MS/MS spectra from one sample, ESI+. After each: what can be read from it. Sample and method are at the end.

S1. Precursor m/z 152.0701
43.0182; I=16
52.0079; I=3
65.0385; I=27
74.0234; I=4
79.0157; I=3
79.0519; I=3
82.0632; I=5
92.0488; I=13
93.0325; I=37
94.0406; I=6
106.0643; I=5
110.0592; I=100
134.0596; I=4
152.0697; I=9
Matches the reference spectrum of Acetaminophen. Formula C8H9NO2, ion [M+H]+, structure c1cc(NC(C)=O)ccc1O. The spectrum does not separate it from 2-Acetamidophenol (CC(=O)Nc1ccccc1O). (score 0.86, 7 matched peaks).
Assigned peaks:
- 152.0697 precursor
- 110.0592 C6H8NO+ (C2H2O lost)
- 93.0325 C6H5O+ (C2H5NO lost)
- 92.0488 C6H6N+ (C2H4O2 lost)
- 65.0385 C5H5+ (C3H5NO2 lost)
- 43.0182 C2H3O+

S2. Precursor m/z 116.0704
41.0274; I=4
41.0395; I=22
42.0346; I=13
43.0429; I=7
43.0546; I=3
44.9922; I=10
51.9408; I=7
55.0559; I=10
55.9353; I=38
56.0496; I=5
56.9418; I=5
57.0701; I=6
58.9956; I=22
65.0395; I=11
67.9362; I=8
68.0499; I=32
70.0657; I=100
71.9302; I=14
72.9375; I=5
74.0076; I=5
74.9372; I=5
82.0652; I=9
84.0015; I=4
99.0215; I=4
Ion C5H10NO2+, likely [M+H]+ of C5H9NO2; structure open. Class: Carboxylic acids and derivatives.
Possible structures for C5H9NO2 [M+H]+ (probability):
- Proline, O=C(O)C1CCCN1 (42%)
- not listed (58%)
Assigned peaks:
- 70.0657 C4H8N+ (CH2O2 lost)
- 68.0499 C4H6N+ (CH4O2 lost)
- 57.0701 C4H9+ (CHNO2 lost)
- 56.0496 C3H6N+ (C2H4O2 lost)
- 42.0346 C2H4N+ (C3H6O2 lost)

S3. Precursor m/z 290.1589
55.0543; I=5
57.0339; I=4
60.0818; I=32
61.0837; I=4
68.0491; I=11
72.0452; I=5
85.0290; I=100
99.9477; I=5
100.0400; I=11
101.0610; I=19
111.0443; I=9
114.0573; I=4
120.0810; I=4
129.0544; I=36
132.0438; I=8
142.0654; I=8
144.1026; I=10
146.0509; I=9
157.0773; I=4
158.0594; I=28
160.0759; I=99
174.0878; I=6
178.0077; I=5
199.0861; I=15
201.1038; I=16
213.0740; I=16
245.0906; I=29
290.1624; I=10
Fragments are those of a acylcarnitine. Mass fits CAR 6:1;O2, C13H23NO6, as [M+H]+. The places of the oxygens and of any double bond are not determined.
Assigned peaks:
- 290.1624 precursor
- 160.0759 C10H10NO+
- 158.0594 C10H8NO+
- 142.0654 C10H8N+
- 132.0438 C8H6NO+
- 129.0544 C6H9O3+
- 120.0810 C8H10N+
- 111.0443 C6H7O2+
- 100.0400 C4H6NO2+
- 85.0290 C4H5O2+
- 72.0452 C3H6NO+
- 68.0491 C4H6N+
- 57.0339 C3H5O+
- 55.0543 C4H7+

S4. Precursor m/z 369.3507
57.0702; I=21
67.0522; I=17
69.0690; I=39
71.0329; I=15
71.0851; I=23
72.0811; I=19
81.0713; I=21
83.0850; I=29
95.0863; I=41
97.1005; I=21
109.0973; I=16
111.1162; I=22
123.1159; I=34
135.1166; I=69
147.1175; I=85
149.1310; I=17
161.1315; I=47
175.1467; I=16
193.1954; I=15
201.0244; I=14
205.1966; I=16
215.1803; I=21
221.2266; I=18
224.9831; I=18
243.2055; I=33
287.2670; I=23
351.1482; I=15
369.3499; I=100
Ion formula C27H45+; adduct and structure open.
Possible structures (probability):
- Cholesterol, CC(C)CCCC(C)C1CCC2C3CC=C4CC(O)CCC4(C)C3CCC12C as [M+H-H2O]+ (20%)
- 5alpha-cholest-7-en-3beta-ol, CC(C)CCCC(C)C1CCC2C3=CCC4CC(O)CCC4(C)C3CCC21C as [M+H-H2O]+ (6%)
- Cholesta-3,5-diene, CC(C)CCCC(C)C1CCC2C3CC=C4C=CCCC4(C)C3CCC12C as [M+H]+ (5%)
- CC(C)=CCCC(C)C1CCC2C3CC=C4CCCCC4(C)C3CCC12C as [M+H]+ (5%)
- not listed (64%)
Assigned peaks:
- 369.3499 precursor
- 221.2266 C16H29+
- 193.1954 C14H25+
- 175.1467 C13H19+
- 161.1315 C12H17+
- 147.1175 C11H15+
- 135.1166 C10H15+
- 123.1159 C9H15+
- 111.1162 C8H15+
- 97.1005 C7H13+
- 95.0863 C7H11+
- 83.0850 C6H11+
- 71.0851 C5H11+
- 69.0690 C5H9+
- 57.0702 C4H9+

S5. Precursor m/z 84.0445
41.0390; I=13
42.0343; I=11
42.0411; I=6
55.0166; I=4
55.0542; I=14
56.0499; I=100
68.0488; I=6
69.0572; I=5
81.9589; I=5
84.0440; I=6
Ion formula C4H6NO+; adduct and structure open.
Assigned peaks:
- 84.0440 precursor
- 56.0499 C3H6N+ (CO lost)
- 42.0343 C2H4N+ (C2H2O lost)
- 41.0390 C3H5+ (HNCO lost)

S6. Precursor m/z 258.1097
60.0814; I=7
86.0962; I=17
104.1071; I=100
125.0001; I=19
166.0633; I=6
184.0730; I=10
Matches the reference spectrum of Glycero-3-phosphocholine. Formula C8H20NO6P, ion [M+H]+, structure C(O)C(O)COP(=O)([O-])OCC[N+](C)(C)C. Isomers are not excluded. Class: Lipids and lipid-like molecules / Glycerophospholipids.
Assigned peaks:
- 184.0730 C5H15NO4P+ (C3H6O2 lost)
- 166.0633 C5H13NO3P+ (C3H8O3 lost)
- 125.0001 C2H6O4P+
- 104.1071 C5H14NO+
- 86.0962 C5H12N+
- 60.0814 C3H10N+

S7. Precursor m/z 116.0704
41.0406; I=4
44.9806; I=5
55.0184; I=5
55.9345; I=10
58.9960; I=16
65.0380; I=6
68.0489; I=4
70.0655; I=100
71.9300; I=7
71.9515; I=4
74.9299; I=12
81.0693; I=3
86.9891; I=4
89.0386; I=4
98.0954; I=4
Ion C5H10NO2+, likely [M+H]+ of C5H9NO2; structure open. Class: Carboxylic acids and derivatives.
Possible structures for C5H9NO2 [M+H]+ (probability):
- Proline, O=C(O)C1CCCN1 (41%)
- not listed (59%)
Assigned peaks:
- 70.0655 C4H8N+ (CH2O2 lost)
- 55.0184 C3H3O+ (C2H7NO lost)

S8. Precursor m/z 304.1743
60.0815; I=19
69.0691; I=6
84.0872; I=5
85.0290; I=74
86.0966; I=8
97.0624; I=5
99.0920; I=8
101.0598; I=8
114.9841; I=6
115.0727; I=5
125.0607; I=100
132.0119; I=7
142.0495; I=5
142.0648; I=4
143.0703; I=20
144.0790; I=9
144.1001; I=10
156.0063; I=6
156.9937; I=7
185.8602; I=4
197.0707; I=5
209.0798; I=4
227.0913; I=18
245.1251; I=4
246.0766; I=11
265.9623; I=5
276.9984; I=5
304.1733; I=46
[M+H]+ of CAR 7:1;O2, C14H25NO6 (rule-based lipid annotation). The places of the oxygens and of any double bond are not determined.
Assigned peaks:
- 304.1733 precursor
- 227.0913 C11H15O5+ (C3H11NO lost)
- 209.0798 C11H13O4+ (C3H13NO2 lost)
- 143.0703 C7H11O3+
- 142.0648 C10H8N+
- 142.0495 C6H8NO3+
- 101.0598 C5H9O2+
- 86.0966 C5H12N+
- 85.0290 C4H5O2+
- 69.0691 C5H9+
- 60.0815 C3H10N+

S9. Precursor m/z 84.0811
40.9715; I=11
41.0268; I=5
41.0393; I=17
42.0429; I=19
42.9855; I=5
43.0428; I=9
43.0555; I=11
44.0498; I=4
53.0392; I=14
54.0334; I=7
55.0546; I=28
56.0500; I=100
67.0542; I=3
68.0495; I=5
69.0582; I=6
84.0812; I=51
Ion formula C5H10N+; adduct and structure open.
Assigned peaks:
- 84.0812 precursor
- 68.0495 C4H6N+ (CH4 lost)
- 56.0500 C3H6N+ (C2H4 lost)
- 55.0546 C4H7+ (CH3N lost)
- 54.0334 C3H4N+ (C2H6 lost)
- 53.0392 C4H5+ (CH5N lost)
- 44.0498 C2H6N+ (C3H4 lost)
- 41.0393 C3H5+ (C2H5N lost)

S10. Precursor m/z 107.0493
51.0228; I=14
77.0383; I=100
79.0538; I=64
Ion formula C7H7O+; adduct and structure open.
Assigned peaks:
- 79.0538 C6H7+ (CO lost)
- 77.0383 C6H5+ (CH2O lost)
- 51.0228 C4H3+ (C3H4O lost)

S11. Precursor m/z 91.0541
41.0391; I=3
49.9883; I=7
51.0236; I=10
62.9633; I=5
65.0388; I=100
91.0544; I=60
Ion formula C7H7+; adduct and structure open.
Assigned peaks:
- 91.0544 precursor
- 65.0388 C5H5+ (C2H2 lost)
- 51.0236 C4H3+ (C3H4 lost)

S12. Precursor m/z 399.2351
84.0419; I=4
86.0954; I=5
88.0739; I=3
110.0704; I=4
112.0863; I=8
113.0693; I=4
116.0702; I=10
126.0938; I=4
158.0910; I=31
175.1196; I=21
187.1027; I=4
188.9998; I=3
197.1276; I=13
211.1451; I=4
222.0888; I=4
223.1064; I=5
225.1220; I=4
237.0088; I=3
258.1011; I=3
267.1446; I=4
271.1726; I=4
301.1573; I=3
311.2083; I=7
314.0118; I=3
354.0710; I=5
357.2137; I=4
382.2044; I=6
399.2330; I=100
Ion C17H31N6O5+, likely [M+H]+ of C17H30N6O5; structure open. Class: Polypeptides.
Possible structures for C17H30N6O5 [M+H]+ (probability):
- CC(C)CC(NC(=O)C1CCC(=O)N1)C(=O)NC(CCCN=C(N)N)C(=O)O (45%)
- Pyroglutamylisoleucylarginine, CCC(C)C(NC(=O)C1CCC(=O)N1)C(=O)NC(CCCN=C(N)N)C(=O)O (12%)
- not listed (43%)
Assigned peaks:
- 399.2330 precursor
- 357.2137 C16H29N4O5+ (CH2N2 lost)
- 311.2083 C15H27N4O3+ (C2H4N2O2 lost)
- 271.1726 C7H23N6O5+
- 267.1446 C12H19N4O3+
- 225.1220 C11H17N2O3+
- 223.1064 C11H15N2O3+
- 222.0888 C12H14O4+•
- 197.1276 C10H17N2O2+
- 116.0702 C5H10NO2+
- 112.0863 C5H10N3+
- 110.0704 C5H8N3+
- 86.0954 C5H12N+

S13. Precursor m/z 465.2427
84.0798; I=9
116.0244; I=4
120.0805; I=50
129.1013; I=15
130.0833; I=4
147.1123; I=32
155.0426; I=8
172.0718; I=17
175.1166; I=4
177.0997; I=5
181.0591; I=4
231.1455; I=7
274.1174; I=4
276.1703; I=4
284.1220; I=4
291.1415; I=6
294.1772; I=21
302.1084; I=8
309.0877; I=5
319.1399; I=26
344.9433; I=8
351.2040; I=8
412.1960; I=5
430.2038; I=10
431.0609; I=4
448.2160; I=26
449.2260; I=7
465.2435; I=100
Ion C21H33N6O6+, likely [M+H]+ of C21H32N6O6; structure open.
Possible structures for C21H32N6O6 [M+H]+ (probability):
- NCCCCC(NC(=O)C(Cc1ccccc1)NC(=O)CNC(=O)C(N)CC(N)=O)C(=O)O (in silico) (21%)
- not listed (79%)
Assigned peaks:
- 465.2435 precursor
- 449.2260 C21H31N5O6+•
- 412.1960 C21H26N5O4+ (2 H2O + NH3 lost)
- 319.1399 C15H19N4O4+
- 302.1084 C10H16N5O6+
- 294.1772 C10H24N5O5+
- 276.1703 C15H22N3O2+
- 274.1174 C14H16N3O3+
- 231.1455 C9H19N4O3+
- 172.0718 C6H10N3O3+
- 147.1123 C6H15N2O2+
- 129.1013 C6H13N2O+
- 120.0805 C8H10N+
- 84.0798 C5H10N+

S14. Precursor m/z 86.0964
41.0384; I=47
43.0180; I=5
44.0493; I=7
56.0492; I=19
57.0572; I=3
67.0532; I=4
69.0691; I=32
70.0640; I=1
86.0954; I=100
Ion C5H12N+, likely [M+H]+ of C5H11N; structure open.
Possible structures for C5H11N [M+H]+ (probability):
- Piperidine, C1CCNCC1 (22%)
- pentan-3-imine, CCC(=N)CC (8%)
- 2-ethyl-3-methylaziridine, CCC1NC1C (6%)
- 2-ethyl-2-methylaziridine, CCC1(C)CN1 (4%)
- 1-ethylcyclopropan-1-amine, CCC1(N)CC1 (3%)
- not listed (57%)
Assigned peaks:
- 86.0954 precursor
- 69.0691 C5H9+ (NH3 lost)
- 56.0492 C3H6N+ (C2H6 lost)
- 44.0493 C2H6N+ (C3H6 lost)
- 41.0384 C3H5+ (C2H7N lost)

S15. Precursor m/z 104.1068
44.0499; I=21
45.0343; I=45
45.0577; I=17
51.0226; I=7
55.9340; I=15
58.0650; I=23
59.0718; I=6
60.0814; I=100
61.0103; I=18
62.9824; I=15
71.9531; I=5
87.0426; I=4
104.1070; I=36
Ion formula C5H14NO+; adduct and structure open. Class: Organonitrogen compounds. May be an in-source fragment.
Assigned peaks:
- 104.1070 precursor
- 60.0814 C3H10N+ (C2H4O lost)
- 58.0650 C3H8N+ (C2H6O lost)
- 45.0343 C2H5O+ (C3H9N lost)
- 44.0499 C2H6N+ (C3H8O lost)

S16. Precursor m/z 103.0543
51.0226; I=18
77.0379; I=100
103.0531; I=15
Ion formula C8H7+; adduct and structure open.
Assigned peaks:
- 103.0531 precursor
- 77.0379 C6H5+ (C2H2 lost)
- 51.0226 C4H3+ (C4H4 lost)

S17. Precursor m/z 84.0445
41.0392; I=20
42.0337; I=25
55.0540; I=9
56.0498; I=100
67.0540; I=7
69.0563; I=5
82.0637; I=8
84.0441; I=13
Ion formula C4H6NO+; adduct and structure open.
Assigned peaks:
- 84.0441 precursor
- 56.0498 C3H6N+ (CO lost)
- 42.0337 C2H4N+ (C2H2O lost)
- 41.0392 C3H5+ (HNCO lost)

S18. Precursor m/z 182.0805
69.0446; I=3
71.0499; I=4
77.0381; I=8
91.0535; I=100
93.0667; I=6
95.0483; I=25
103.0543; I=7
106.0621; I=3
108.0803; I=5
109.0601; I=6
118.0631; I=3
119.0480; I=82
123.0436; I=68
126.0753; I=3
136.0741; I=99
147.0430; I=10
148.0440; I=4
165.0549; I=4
Neutral formula C9H11NO3 ([M+H]+); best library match Tyrosine, SMILES NC(Cc1ccc(O)cc1)C(=O)O. A positional isomer or stereoisomer could give the same spectrum. Belongs to Organic acids and derivatives / Carboxylic acids and derivatives. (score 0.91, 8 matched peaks).
Assigned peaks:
- 147.0430 C9H7O2+ (H2O + NH3 lost)
- 123.0436 C7H7O2+ (C2H5NO lost)
- 119.0480 C8H7O+ (CH5NO2 lost)
- 103.0543 C8H7+ (CH5NO3 lost)
- 95.0483 C6H7O+ (*c1ccc(O)cc1)
- 91.0535 C7H7+ benzyl/tropylium

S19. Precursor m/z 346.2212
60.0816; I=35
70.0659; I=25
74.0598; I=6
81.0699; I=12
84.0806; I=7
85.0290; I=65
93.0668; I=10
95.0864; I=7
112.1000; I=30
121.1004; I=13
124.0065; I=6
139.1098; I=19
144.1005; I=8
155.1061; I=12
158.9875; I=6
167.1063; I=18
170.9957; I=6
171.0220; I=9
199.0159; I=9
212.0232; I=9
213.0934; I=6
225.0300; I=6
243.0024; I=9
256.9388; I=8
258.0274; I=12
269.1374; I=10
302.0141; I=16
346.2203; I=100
Level 3: CAR 10:1;O2 | C17H31NO6 | [M+H]+.
Assigned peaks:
- 346.2203 precursor
- 269.1374 C14H21O5+ (C3H11NO lost)
- 167.1063 C10H15O2+
- 155.1061 C9H15O2+
- 121.1004 C9H13+
- 85.0290 C4H5O2+
- 84.0806 C5H10N+
- 81.0699 C6H9+
- 74.0598 C3H8NO+
- 70.0659 C4H8N+
- 60.0816 C3H10N+

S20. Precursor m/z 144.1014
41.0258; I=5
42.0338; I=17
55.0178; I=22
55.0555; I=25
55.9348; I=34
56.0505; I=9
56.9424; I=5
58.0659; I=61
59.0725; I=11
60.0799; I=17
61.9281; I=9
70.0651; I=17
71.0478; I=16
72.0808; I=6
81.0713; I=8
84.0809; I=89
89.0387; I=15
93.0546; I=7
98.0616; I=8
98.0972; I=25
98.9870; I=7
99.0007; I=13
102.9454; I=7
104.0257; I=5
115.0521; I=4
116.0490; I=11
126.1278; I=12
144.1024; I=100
Ion formula C7H14NO2+; adduct and structure open.
Assigned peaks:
- 144.1024 precursor
- 84.0809 C5H10N+ (C2H4O2 lost)
- 72.0808 C4H10N+ (C3H4O2 lost)
- 70.0651 C4H8N+ (C3H6O2 lost)
- 60.0799 C3H10N+ (C4H4O2 lost)
- 58.0659 C3H8N+ (C4H6O2 lost)
- 55.0178 C3H3O+ (C4H11NO lost)
- 42.0338 C2H4N+

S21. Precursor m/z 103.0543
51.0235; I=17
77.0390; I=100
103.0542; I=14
Ion formula C8H7+; adduct and structure open.
Assigned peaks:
- 103.0542 precursor
- 77.0390 C6H5+ (C2H2 lost)
- 51.0235 C4H3+ (C4H4 lost)

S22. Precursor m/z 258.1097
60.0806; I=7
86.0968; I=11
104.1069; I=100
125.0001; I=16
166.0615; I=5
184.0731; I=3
[M+H]+ of Glycero-3-phosphocholine (C8H20NO6P); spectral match. C[N+](C)(C)CCOP(=O)([O-])OCC(O)CO.
Assigned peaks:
- 184.0731 C5H15NO4P+ (C3H6O2 lost)
- 166.0615 C5H13NO3P+ (C3H8O3 lost)
- 125.0001 C2H6O4P+
- 104.1069 C5H14NO+
- 86.0968 C5H12N+
- 60.0806 C3H10N+

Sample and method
Species: Homo sapiens
Mass spectrometer: 6545 Q-TOF LC/MS
Project: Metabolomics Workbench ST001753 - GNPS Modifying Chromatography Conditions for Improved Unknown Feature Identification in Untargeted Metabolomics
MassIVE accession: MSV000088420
